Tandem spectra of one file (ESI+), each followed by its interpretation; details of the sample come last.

dict(title=1, precursor_mz=150.0585, z="1+", peak_list={150.058: (10, "C5H12NO2S+ precursor"), 133.032: (77, "C5H9O2S+ (NH3 lost)"), 105.037: (2, "C4H9OS+ (CH3NO lost)"), 104.053: (100, "C4H10NS+ (CH2O2 lost)"), 102.055: (33, "C4H8NO2+ (CH4S lost)"), 87.026: (16, "C4H7S+ (CH5NO2 lost)"), 85.029: (4, "C4H5O2+ (CH7NS lost)"), 84.045: (4, "C4H6NO+ (CH6OS lost)"), 74.060: (10, "C3H8NO+ (C2H4OS lost)"), 74.024: (8, "C2H4NO2+ (C3H8S lost)")})
-> Neutral formula C5H11NO2S ([M+H]+); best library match Methionine, SMILES CSCCC(N)C(=O)O. Isomers are not excluded. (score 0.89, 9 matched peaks). Eluted at 98 s.

dict(title=2, precursor_mz=261.1443, z="1+", peak_list={261.144: (27, "C11H21N2O5+ precursor"), 215.139: (7, "C10H19N2O3+ (CH2O2 lost)"), 200.092: (27, "C9H14NO4+ (C2H7NO lost)"), 174.076: (100, "C7H12NO4+ (C4H9NO lost)"), 154.086: (92, "C8H12NO2+"), 130.086: (5, "C6H12NO2+"), 128.071: (63, "C6H10NO2+"), 126.091: (33, "C7H12NO+"), 108.081: (5, "C7H10N+"), 84.045: (10, "C4H6NO+")})
-> Ion C11H21N2O5+, likely [M+H]+ of C11H20N2O5; structure open. Confidence 0.93. Eluted at 102 s.

dict(title=3, precursor_mz=182.0813, z="1+", peak_list={182.081: (59, "C9H12NO3+ precursor"), 165.055: (20, "C9H9O3+ (NH3 lost)"), 165.000: 16, 154.086: (29, "C8H12NO2+ (CO lost)"), 136.076: (100, "C8H10NO+ (CH2O2 lost)"), 123.044: (31, "C7H7O2+ (C2H5NO lost)"), 119.049: (25, "C8H7O+ (CH5NO2 lost)"), 108.081: (31, "C7H10N+ (C2H2O3 lost)"), 91.054: (16, "C7H7+ (C2H5NO3 lost)"), 91.001: 39})
-> Ion formula C9H12NO3+; adduct and structure open. Confidence 1.00. Eluted at 102 s.
Chance of each structure for C9H11NO3 [M+H]+: Tyrosine, NC(Cc1ccc(O)cc1)C(=O)O: 0.27 | something else: 0.73

dict(title=4, precursor_mz=232.1181, z="1+", peak_list={232.118: (30, "C10H18NO5+ precursor"), 214.108: (12, "C10H16NO4+ (H2O lost)"), 186.113: (8, "C9H16NO3+ (CH2O2 lost)"), 172.097: (33, "C8H14NO3+ (C2H4O2 lost)"), 154.086: (100, "C8H12NO2+ (C2H6O3 lost)"), 126.091: (40, "C7H12NO+"), 88.076: (9, "C4H10NO+"), 87.068: 8, 85.029: (13, "C4H5O2+"), 84.045: (17, "C4H6NO+")})
-> Ion C10H18NO5+, likely [M+H]+ of C10H17NO5; structure open. Confidence 0.96. Eluted at 106 s.

dict(title=5, precursor_mz=598.1388, z="1+", peak_list={261.037: (56, "C6H14O9P+"), 163.060: (7, "C6H11O5+"), 162.076: (100, "C6H12NO4+"), 144.066: (9, "C6H10NO3+"), 127.039: (7, "C6H7O3+"), 109.029: (19, "C6H5O2+"), 98.984: (22, "H4O4P+"), 84.045: (9, "C4H6NO+"), 81.034: (13, "C5H5O+"), 72.045: (11, "C3H6NO+")})
-> Ion formula C18H33NO19P+; adduct and structure open. Class: Organooxygen compounds. Confidence 0.94. Eluted at 115 s.

dict(title=6, precursor_mz=615.1754, z="1+", peak_list={615.175: (100, "C21H36NaO19+ precursor"), 481.152: (3, "C17H30NaO14+"), 463.105: (2, "C16H24NaO14+"), 439.143: (24, "C15H28NaO13+"), 331.064: (2, "C11H16NaO10+"), 307.100: (42, "C10H20NaO9+"), 287.074: (2, "C10H16NaO8+"), 175.058: (5, "C5H12NaO5+")})
-> Ion C21H36NaO19+, likely [M+Na]+ of C21H36O19; structure open. Confidence 0.91. Eluted at 113 s.

dict(title=7, precursor_mz=266.0869, z="1+", peak_list={248.077: (76, "C9H14NO7+ (H2O lost)"), 230.066: (100, "C9H12NO6+ (2 H2O lost)"), 212.056: (37, "C9H10NO5+ (3 H2O lost)"), 202.071: (26, "C8H12NO5+ (CH2O2 + H2O lost)"), 194.045: (20, "C9H8NO4+ (H8O4 lost)"), 168.066: (26, "C8H10NO3+ (CH6O5 lost)"), 166.050: (69, "C8H8NO3+"), 131.058: 26, 122.060: (46, "C7H8NO+"), 88.039: (20, "C3H6NO2+")})
-> Ion C9H16NO8+, likely [M+H]+ of C9H15NO8; structure open. Confidence 0.99. Eluted at 96 s.
Chance of each structure for C9H15NO8 [M+H]+: O=C(O)CC(NCC(=O)C(O)C(O)CO)C(=O)O (in silico): 0.14 | O=C(O)CC(NCC1(O)OCC(O)C1O)C(=O)O (in silico): 0.03 | something else: 0.83

dict(title=8, precursor_mz=148.0428, z="1+", peak_list={148.042: (3, "C5H10NO2S+ precursor"), 131.016: (5, "C5H7O2S+ (NH3 lost)"), 130.050: 17, 105.001: 4, 102.055: (25, "C4H8NO2+ (CH2S lost)"), 102.037: (5, "C4H8NS+ (CH2O2 lost)"), 86.990: (5, "C3H3OS+ (C2H7NO lost)"), 85.011: (9, "C4H5S+ (CH5NO2 lost)"), 84.045: (100, "C4H6NO+ (CH4OS lost)"), 76.022: 2})
-> Ion formula C5H10NO2S+; adduct and structure open. Class: Carboxylic acids and derivatives. Confidence 0.98. Eluted at 99 s.

dict(title=9, precursor_mz=200.0918, z="1+", peak_list={200.092: (21, "C9H14NO4+ precursor"), 182.117: 3, 182.081: 4, 154.086: (100, "C8H12NO2+ (CH2O2 lost)"), 140.034: 4, 130.050: (5, "C5H8NO3+ (C4H6O lost)"), 126.091: (31, "C7H12NO+ (C2H2O3 lost)"), 108.081: (4, "C7H10N+ (C2H4O4 lost)"), 94.029: 4, 84.045: (12, "C4H6NO+")})
-> Ion formula C9H14NO4+; adduct and structure open. Class: Carboxylic acids and derivatives. Confidence 1.00. Eluted at 108 s.

dict(title=10, precursor_mz=263.1233, z="1+", peak_list={263.124: (47, "C10H19N2O6+ precursor"), 228.087: (77, "C10H14NO5+ (H2O + NH3 lost)"), 217.118: (23, "C9H17N2O4+ (CH2O2 lost)"), 186.076: (21, "C8H12NO4+ (C2H7NO2 lost)"), 168.066: (100, "C8H10NO3+ (C2H9NO3 lost)"), 156.066: (36, "C7H10NO3+"), 140.071: (45, "C7H10NO2+"), 134.081: (23, "C5H12NO3+"), 130.050: (97, "C5H8NO3+"), 84.045: (41, "C4H6NO+")})
-> Ion C10H19N2O6+, likely [M+H]+ of C10H18N2O6; structure open. Class: Carboxylic acids and derivatives. Confidence 0.94. Eluted at 101 s.

dict(title=11, precursor_mz=121.0648, z="1+", peak_list={121.065: (100, "C8H9O+ precursor"), 105.045: 4, 103.054: (51, "C8H7+ (H2O lost)"), 95.049: (29, "C6H7O+ (C2H2 lost)"), 93.070: (48, "C7H9+ (CO lost)"), 91.054: (37, "C7H7+ (CH2O lost)"), 77.039: (4, "C6H5+ (C2H4O lost)")})
-> Ion formula C8H9O+; adduct and structure open. Confidence 1.00. Eluted at 102 s.

dict(title=12, precursor_mz=276.0712, z="1+", peak_list={276.071: (54, "C10H14NO8+ precursor"), 258.061: (57, "C10H12NO7+ (H2O lost)"), 240.050: (16, "C10H10NO6+ (2 H2O lost)"), 194.045: (14, "C9H8NO4+ (CH6O4 lost)"), 176.034: (15, "C9H6NO3+"), 147.077: 53, 130.050: (100, "C5H8NO3+"), 102.055: (9, "C4H8NO2+"), 101.071: 8, 84.045: (85, "C4H6NO+")})
-> Tentative composition C10H14NO8+. Confidence 0.78. Eluted at 99 s.

dict(title=13, precursor_mz=264.1078, z="1+", peak_list={264.108: (88, "C10H18NO7+ precursor"), 228.087: (65, "C10H14NO5+ (2 H2O lost)"), 218.103: (69, "C9H16NO5+ (CH2O2 lost)"), 204.087: (85, "C8H14NO5+ (C2H4O2 lost)"), 186.076: (36, "C8H12NO4+ (C2H6O3 lost)"), 168.066: (100, "C8H10NO3+ (C2H8O4 lost)"), 156.066: (70, "C7H10NO3+"), 140.071: (61, "C7H10NO2+"), 128.071: (34, "C6H10NO2+"), 84.045: (74, "C4H6NO+")})
-> Ion C10H18NO7+, likely [M+H]+ of C10H17NO7; structure open. Class: Carboxylic acids and derivatives. Confidence 0.99. Eluted at 108 s.
Chance of each structure for C10H17NO7 [M+H]+: CC(O)C(NC(CCCC(=O)O)C(=O)O)C(=O)O: 0.27 | something else: 0.73

dict(title=14, precursor_mz=142.1228, z="1+", peak_list={142.123: (100, "C8H16NO+ precursor"), 131.974: 12, 124.112: (42, "C8H14N+ (H2O lost)"), 113.964: 19, 83.086: (12, "C6H11+ (C2H5NO lost)"), 82.065: (15, "C5H8N+ (C3H8O lost)"), 72.937: 13, 72.081: (20, "C4H10N+ (C4H6O lost)"), 71.073: 60, 70.065: (29, "C4H8N+ (C4H8O lost)")})
-> Ion formula C8H16NO+; adduct and structure open. May be an in-source fragment. Confidence 1.00. Eluted at 108 s.

dict(title=15, precursor_mz=288.2028, z="1+", peak_list={288.203: (100, "C12H26N5O3+ precursor"), 271.177: (10, "C12H23N4O3+ (NH3 lost)"), 175.119: (12, "C6H15N4O2+"), 172.108: (27, "C7H14N3O2+"), 142.098: (13, "C6H12N3O+"), 130.086: (15, "C6H12NO2+"), 112.087: (8, "C5H10N3+"), 84.081: (4, "C5H10N+"), 72.081: (43, "C4H10N+"), 70.066: (35, "C4H8N+")})
-> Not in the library, but it fragments like Valylarginine (CC(C)C(N)C(=O)NC(CCCN=C(N)N)C(=O)O) offset by +14.0157 = +CH2. (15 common, 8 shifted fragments) That gives C12H25N5O3 ([M+H]+). Most simply one more CH2 (methylated form or homolog), position undetermined. The formula is firmer than the structure. Eluted at 104 s.

dict(title=16, precursor_mz=241.0817, z="1+", peak_list={241.083: (23, "C10H13N2O5+ precursor"), 224.056: (100, "C10H10NO5+ (NH3 lost)"), 206.045: (24, "C10H8NO4+ (H2O + NH3 lost)"), 196.097: 10, 178.050: (50, "C9H8NO3+ (CH5NO2 lost)"), 150.055: (25, "C8H8NO2+ (C2H5NO3 lost)"), 130.050: (13, "C5H8NO3+"), 128.107: 6, 112.039: (21, "C5H6NO2+"), 84.081: (11, "C5H10N+")})
-> Ion C10H13N2O5+, likely [M+H]+ of C10H12N2O5; structure open. Class: Carboxylic acids and derivatives. Confidence 0.84. Eluted at 103 s.

dict(title=17, precursor_mz=113.0346, z="1+", peak_list={113.035: (100, "C4H5N2O2+ precursor"), 96.008: (28, "C4H2NO2+ (NH3 lost)"), 95.024: (4, "C4H3N2O+ (H2O lost)"), 95.013: 2, 92.031: 3, 90.948: 2, 83.026: 3, 72.937: 3, 71.941: 2, 70.029: (38, "C3H4NO+ (HNCO lost)")})
-> [M+H]+ of Uracil (C4H4N2O2); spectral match. O=c1cc[nH]c(=O)[nH]1 Isomers are not excluded. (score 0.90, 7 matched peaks). Eluted at 123 s.

dict(title=18, precursor_mz=260.0764, z="1+", peak_list={260.076: (89, "C10H14NO7+ precursor"), 212.056: (87, "C9H10NO5+ (CH4O2 lost)"), 194.045: (48, "C9H8NO4+ (CH6O3 lost)"), 166.050: (46, "C8H8NO3+ (C2H6O4 lost)"), 154.050: (38, "C7H8NO3+"), 143.058: 49, 122.060: (37, "C7H8NO+"), 112.039: (63, "C5H6NO2+"), 97.029: (100, "C5H5O2+"), 84.081: (58, "C5H10N+")})
-> Ion formula C10H14NO7+; adduct and structure open. Confidence 0.99. Eluted at 95 s.

dict(title=19, precursor_mz=330.0932, z="1+", peak_list={330.092: (30, "C12H16N3O8+ precursor"), 312.080: 10, 284.088: (22, "C11H14N3O6+ (CH2O2 lost)"), 266.077: (13, "C11H12N3O5+ (CH2O2 + H2O lost)"), 204.077: (8, "C10H10N3O2+"), 156.077: (46, "C6H10N3O2+"), 142.123: 11, 137.060: (6, "C8H9O2+"), 111.055: (21, "C5H7N2O+"), 110.071: (100, "C5H8N3+")})
-> Ion C12H16N3O8+, likely [M+H]+ of C12H15N3O8; structure open. Confidence 0.99. Eluted at 108 s.
Chance of each structure for C12H15N3O8 [M+H]+: O=C(O)CC(O)(CC(=O)NC(Cc1cnc[nH]1)C(=O)O)C(=O)O (in silico): 0.13 | O=C(O)CC(O)(CC(=O)O)C(=O)NC(Cc1cnc[nH]1)C(=O)O (in silico): 0.06 | something else: 0.81

dict(title=20, precursor_mz=138.0913, z="1+", peak_list={121.065: (100, "C8H9O+ (NH3 lost)"), 103.054: (6, "C8H7+ (H2O + NH3 lost)"), 95.049: 4, 93.070: (11, "C7H9+ (CH3NO lost)"), 91.054: (5, "C7H7+ (CH5NO lost)")})
-> Ion formula C8H12NO+; adduct and structure open. Confidence 1.00. Eluted at 103 s.

dict(title=21, precursor_mz=188.1282, z="1+", peak_list={188.128: (15, "C9H18NO3+ precursor"), 142.123: (100, "C8H16NO+ (CH2O2 lost)"), 128.071: (7, "C6H10NO2+ (C3H8O lost)"), 124.112: (13, "C8H14N+ (CH2O2 + H2O lost)"), 101.060: (14, "C5H9O2+ (C4H9NO lost)"), 87.044: (5, "C4H7O2+"), 86.060: 3, 72.081: (4, "C4H10N+"), 71.073: 8, 70.066: (5, "C4H8N+")})
-> Ion C9H18NO3+, likely [M+H]+ of C9H17NO3; structure open. Confidence 0.96. Eluted at 105 s.
Chance of each structure for C9H17NO3 [M+H]+: CC(=O)C(C)NC(C(=O)O)C(C)C (in silico): 0.15 | CCC(=O)CNC(C(=O)O)C(C)C (in silico): 0.05 | something else: 0.80

dict(title=22, precursor_mz=180.0325, z="1+", peak_list={163.075: 29, 163.006: (52, "C5H7O4S+ (NH3 lost)"), 145.065: 28, 135.011: (19, "C4H7O3S+ (CH3NO lost)"), 134.027: (25, "C4H8NO2S+ (CH2O2 lost)"), 117.070: 14, 117.001: (24, "C4H5O2S+ (CH5NO2 lost)"), 116.017: (14, "C4H6NOS+ (CH2O2 + H2O lost)"), 89.006: (100, "C3H5OS+ (C2H5NO3 lost)"), 88.022: (16, "C3H6NS+ (C2H4O4 lost)")})
-> Tentative: S-carboxymethyl-l-cysteine (C5H9NO4S, [M+H]+), NC(CSCC(=O)O)C(=O)O, or a close isomer. Eluted at 103 s.

dict(title=23, precursor_mz=293.0977, z="1+", peak_list={293.098: (14, "C10H17N2O8+ precursor"), 258.061: (13, "C10H12NO7+ (H2O + NH3 lost)"), 240.050: (17, "C10H10NO6+ (2 H2O + NH3 lost)"), 230.066: (26, "C9H12NO6+ (CH5NO2 lost)"), 194.045: (20, "C9H8NO4+ (CH9NO4 lost)"), 184.061: (16, "C8H10NO4+"), 142.050: (41, "C6H8NO3+"), 130.050: (100, "C5H8NO3+"), 114.055: (25, "C5H8NO2+"), 84.045: (45, "C4H6NO+")})
-> Ion C10H17N2O8+, likely [M+H]+ of C10H16N2O8; structure open. Confidence 0.99. Eluted at 110 s.

dict(title=24, precursor_mz=338.1080, z="1+", peak_list={302.087: (35, "C12H16NO8+ (2 H2O lost)"), 276.071: (100, "C10H14NO8+ (C2H6O2 lost)"), 258.061: (87, "C10H12NO7+ (C2H8O3 lost)"), 240.087: (26, "C11H14NO5+ (CH6O5 lost)"), 240.050: (26, "C10H10NO6+ (C2H10O4 lost)"), 176.034: (30, "C9H6NO3+"), 162.055: (27, "C9H8NO2+"), 134.060: (29, "C8H8NO+"), 97.028: (28, "C5H5O2+"), 84.045: (36, "C4H6NO+")})
-> Ion formula C12H20NO10+; adduct and structure open. Confidence 0.99. Eluted at 97 s.

dict(title=25, precursor_mz=345.3225, z="1+", peak_list={345.323: (100, "C18H41N4O2+ precursor"), 271.238: (16, "C15H31N2O2+ (C3H10N2 lost)"), 214.082: 7, 200.165: (26, "C11H22NO2+"), 182.154: (11, "C11H20NO+"), 129.139: (43, "C7H17N2+"), 112.112: (85, "C7H14N+"), 84.081: (22, "C5H10N+"), 72.081: (5, "C4H10N+"), 70.065: 11})
-> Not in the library, but it fragments like 3-hydroxydecanoyl spermine (CCCCCCCC(O)CC(=O)NCCCNCCCCNCCCN) offset by -28.0313 = -C2H4. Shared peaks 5, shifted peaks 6. Formula C18H40N4O2, [M+H]+. Probably C2H4 fewer (chain two carbons shorter); the site is not known. The formula is firmer than the structure. Eluted at 102 s.

dict(title=26, precursor_mz=220.1181, z="1+", peak_list={220.119: (98, "C9H18NO5+ precursor"), 202.108: (31, "C9H16NO4+ (H2O lost)"), 184.097: (49, "C9H14NO3+ (2 H2O lost)"), 174.113: (75, "C8H16NO3+ (CH2O2 lost)"), 156.102: (63, "C8H14NO2+ (CH2O2 + H2O lost)"), 138.091: (35, "C8H12NO+ (CH6O4 lost)"), 133.032: 28, 130.050: (40, "C5H8NO3+ (C4H10O2 lost)"), 110.097: (40, "C7H12N+"), 84.045: (100, "C4H6NO+")})
-> Ion C9H18NO5+, likely [M+H]+ of C9H17NO5; structure open. Confidence 0.96. Eluted at 107 s.
Chance of each structure for C9H17NO5 [M+H]+: 2-(2-hydroxybutylamino)pentanedioic acid, CCC(O)CNC(CCC(=O)O)C(=O)O: 0.11 | CC(O)C(C)NC(CCC(=O)O)C(=O)O (in silico): 0.08 | O=C(O)CCC(NCCCCO)C(=O)O (in silico): 0.03 | something else: 0.78

dict(title=27, precursor_mz=296.0972, z="1+", peak_list={278.087: (92, "C10H16NO8+ (H2O lost)"), 260.077: (100, "C10H14NO7+ (2 H2O lost)"), 232.082: (18, "C9H14NO6+ (CH2O2 + H2O lost)"), 212.056: (79, "C9H10NO5+ (CH8O4 lost)"), 200.056: (19, "C8H10NO5+ (C2H8O4 lost)"), 194.045: (20, "C9H8NO4+"), 154.050: (18, "C7H8NO3+"), 134.045: (47, "C4H8NO4+"), 97.029: (36, "C5H5O2+"), 88.039: (28, "C3H6NO2+")})
-> Ion C10H18NO9+, likely [M+H]+ of C10H17NO9; structure open. Confidence 0.99. Eluted at 95 s.
Chance of each structure for C10H17NO9 [M+H]+: O=C(O)CC(NCC(=O)C(O)C(O)C(O)CO)C(=O)O: 0.27 | O=C(O)CC(NCC1(O)OC(CO)C(O)C1O)C(=O)O: 0.06 | something else: 0.67

dict(title=28, precursor_mz=198.0762, z="1+", peak_list={198.076: (100, "C9H12NO4+ precursor"), 180.100: 3, 180.066: (46, "C9H10NO3+ (H2O lost)"), 163.039: (5, "C9H7O3+ (H2O + NH3 lost)"), 152.071: (4, "C8H10NO2+ (CH2O2 lost)"), 112.039: (46, "C5H6NO2+ (C4H6O2 lost)"), 110.060: (5, "C6H8NO+ (C3H4O3 lost)"), 96.044: (3, "C5H6NO+"), 87.044: (24, "C4H7O2+"), 70.066: (6, "C4H8N+")})
-> Ion C9H12NO4+, likely [M+H]+ of C9H11NO4; structure open. Confidence 0.81. Eluted at 110 s.

dict(title=29, precursor_mz=168.0882, z="1+", peak_list={168.088: (29, "C6H10N5O+ precursor"), 151.062: (74, "C6H7N4O+ (NH3 lost)"), 150.092: 2, 126.066: (100, "C5H8N3O+ (CH2N2 lost)"), 124.051: 3, 122.060: 6, 98.071: 2})
-> Ion C6H10N5O+, likely [M+H]+ of C6H9N5O; structure open. Class: Diazines. Confidence 0.99. Eluted at 116 s.

dict(title=30, precursor_mz=278.0868, z="1+", peak_list={260.076: (25, "C10H14NO7+ (H2O lost)"), 242.066: (100, "C10H12NO6+ (2 H2O lost)"), 196.024: (20, "C8H6NO5+ (C2H10O3 lost)"), 180.066: (53, "C9H10NO3+ (CH6O5 lost)"), 152.034: (24, "C7H6NO3+"), 134.060: (23, "C8H8NO+"), 134.024: (11, "C7H4NO2+"), 98.060: (14, "C5H8NO+"), 97.029: (14, "C5H5O2+"), 81.034: (23, "C5H5O+")})
-> Ion formula C10H16NO8+; adduct and structure open. Confidence 0.96. Eluted at 122 s.

dict(title=31, precursor_mz=248.0765, z="1+", peak_list={248.076: (38, "C9H14NO7+ precursor"), 230.066: (90, "C9H12NO6+ (H2O lost)"), 212.056: (49, "C9H10NO5+ (2 H2O lost)"), 202.071: (32, "C8H12NO5+ (CH2O2 lost)"), 168.066: (32, "C8H10NO3+ (CH4O4 lost)"), 166.050: (100, "C8H8NO3+ (CH6O4 lost)"), 131.058: 49, 122.060: (60, "C7H8NO+"), 88.039: (27, "C3H6NO2+"), 87.032: 34})
-> Ion formula C9H14NO7+; adduct and structure open. Confidence 1.00. Eluted at 96 s.

dict(title=32, precursor_mz=162.0586, z="1+", peak_list={162.058: (23, "C6H12NO2S+ precursor"), 120.066: 18, 116.053: (100, "C5H10NS+ (CH2O2 lost)"), 116.017: (16, "C4H6NOS+ (C2H6O lost)"), 102.055: (28, "C4H8NO2+ (C2H4S lost)"), 90.037: (50, "C3H8NS+ (C3H4O2 lost)"), 75.027: (33, "C3H7S+ (C3H5NO2 lost)"), 74.060: (18, "C3H8NO+ (C3H4OS lost)"), 73.011: (55, "C3H5S+ (C3H7NO2 lost)"), 70.065: (21, "C4H8N+ (C2H4O2S lost)")})
-> Ion formula C6H12NO2S+; adduct and structure open. Confidence 0.99. Eluted at 107 s.
Chance of each structure for C6H11NO2S [M+H]+: 2-methyl-1,3-thiazinane-4-carboxylic acid, CC1NC(C(=O)O)CCS1: 0.07 | 2-(ethenylamino)-4-sulfanylbutanoic acid, C=CNC(CCS)C(=O)O: 0.06 | O=C1SCCC1NCCO (in silico): 0.05 | something else: 0.82

dict(title=33, precursor_mz=230.0661, z="1+", peak_list={230.066: (7, "C9H12NO6+ precursor"), 168.066: (34, "C8H10NO3+ (CH2O3 lost)"), 166.050: 4, 140.071: (4, "C7H10NO2+ (C2H2O4 lost)"), 122.060: (100, "C7H8NO+"), 98.060: (5, "C5H8NO+"), 97.029: (6, "C5H5O2+"), 95.049: (10, "C6H7O+"), 86.060: 4, 81.034: 4})
-> Ion formula C9H12NO6+; adduct and structure open. May be an in-source fragment. Confidence 1.00. Eluted at 115 s.

dict(title=34, precursor_mz=177.0395, z="1+", peak_list={141.018: (14, "C6H5O4+ (2 H2O lost)"), 129.018: (13, "C5H5O4+ (CH4O2 lost)"), 113.023: (13, "C5H5O3+ (CH2O2 + H2O lost)"), 111.008: (6, "C5H3O3+ (CH6O3 lost)"), 101.023: (9, "C4H5O3+ (C2H4O3 lost)"), 97.029: (47, "C5H5O2+ (CH4O4 lost)"), 95.013: (100, "C5H3O2+ (CH6O4 lost)"), 85.029: (49, "C4H5O2+ (C2H4O4 lost)"), 73.029: (19, "C3H5O2+"), 71.013: (20, "C3H3O2+")})
-> Tentative: Ascorbic acid (C6H8O6, [M+H]+), C1(=O)OC(C(O)CO)C(O)=C1O, or a close isomer. Ambiguous: OCC(O)c1oc(O)c(O)c1O fits too. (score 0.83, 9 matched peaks). Eluted at 98 s.

dict(title=35, precursor_mz=323.1086, z="1+", peak_list={323.108: (26, "C11H19N2O9+ precursor"), 287.087: (28, "C11H15N2O7+ (2 H2O lost)"), 270.061: (30, "C11H12NO7+ (2 H2O + NH3 lost)"), 225.087: (21, "C10H13N2O4+ (CH6O5 lost)"), 208.061: (70, "C10H10NO4+"), 162.055: (21, "C9H8NO2+"), 130.050: (100, "C5H8NO3+"), 97.029: (50, "C5H5O2+"), 84.045: (78, "C4H6NO+"), 81.034: (21, "C5H5O+")})
-> Ion C11H19N2O9+, likely [M+H]+ of C11H18N2O9; structure open. Confidence 0.95. Eluted at 112 s.

dict(title=36, precursor_mz=222.1126, z="1+", peak_list={222.113: (100, "C12H16NO3+ precursor"), 178.123: (51, "C11H16NO+ (CO2 lost)"), 163.039: (16, "C9H7O3+ (C3H9N lost)"), 135.044: (40, "C8H7O2+ (C4H9NO lost)"), 119.049: (73, "C8H7O+"), 118.041: (15, "C8H6O+•"), 107.049: (7, "C7H7O+"), 91.054: (43, "C7H7+"), 73.029: 3, 70.065: (3, "C4H8N+")})
-> Ion formula C12H16NO3+; adduct and structure open. Confidence 1.00. Eluted at 97 s.

dict(title=37, precursor_mz=148.0605, z="1+", peak_list={148.061: (4, "C5H10NO4+ precursor"), 130.050: (17, "C5H8NO3+ (H2O lost)"), 102.055: (25, "C4H8NO2+ (CH2O2 lost)"), 85.029: (3, "C4H5O2+ (CH5NO2 lost)"), 85.011: 3, 84.045: (100, "C4H6NO+ (CH2O2 + H2O lost)")})
-> C5H9NO4, seen as [M+H]+. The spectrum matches glutamic acid, NC(CCC(=O)O)C(=O)O (MSI level 2). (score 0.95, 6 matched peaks). Eluted at 111 s.

dict(title=38, precursor_mz=286.1131, z="1+", peak_list={251.076: (9, "C9H15O8+ (H2O + NH3 lost)"), 159.029: (7, "C6H7O5+"), 141.018: (78, "C6H5O4+"), 124.040: 11, 103.039: (5, "C4H7O3+"), 95.013: (15, "C5H3O2+"), 93.055: (100, "C3H9O3+"), 85.028: (10, "C4H5O2+"), 75.044: (31, "C3H7O2+"), 70.065: 6})
-> Ion C9H20NO9+, likely [M+NH4]+ of C9H16O9; structure open. Confidence 0.99. Eluted at 121 s.

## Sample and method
Organism: Solanum lycopersicum
Instrument: Q Exactive
Method: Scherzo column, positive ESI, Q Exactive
Extract: methanol-water (1:1)
Material: Locular Tissue
Study: Tomato Endophyte Positive Mode
Keywords: Tomato, Endophyte
Accession: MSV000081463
